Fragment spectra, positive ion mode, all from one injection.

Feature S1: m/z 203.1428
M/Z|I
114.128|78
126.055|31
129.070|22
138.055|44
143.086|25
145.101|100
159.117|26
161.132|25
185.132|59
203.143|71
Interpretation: Composition C14H19O+; not identified further. Estimated probability 0.99. Observed at 4.0 min.
Peak formulas, by exact mass: 129.070: C10H9+ (loss of C4H10O); 143.086: C11H11+ (loss of C3H8O); 145.101: C11H13+ (loss of C3H6O); 159.117: C12H15+ (loss of C2H4O); 161.132: C12H17+ (loss of C2H2O); 185.132: C14H17+ (loss of H2O); 203.143: precursor

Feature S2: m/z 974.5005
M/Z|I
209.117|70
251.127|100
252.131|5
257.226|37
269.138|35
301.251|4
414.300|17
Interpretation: Not annotated. Observed at 4.5 min.

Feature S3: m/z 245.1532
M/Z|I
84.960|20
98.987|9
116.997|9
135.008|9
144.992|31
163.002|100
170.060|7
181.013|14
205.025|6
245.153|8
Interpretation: No confident match or formula. Observed at 4.9 min.

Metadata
Species: Homo sapiens
MS platform: Q Exactive
Study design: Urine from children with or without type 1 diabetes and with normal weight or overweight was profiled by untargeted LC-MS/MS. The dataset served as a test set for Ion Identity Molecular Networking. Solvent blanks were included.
Clinical group: no diabetes, overweight
Method: C18 RP-UHPLC, positive mode, Q Exactive
Material: urine
Study: IIN - Seed Urine Data
Tags: Urine, Diabetes, Human
Repository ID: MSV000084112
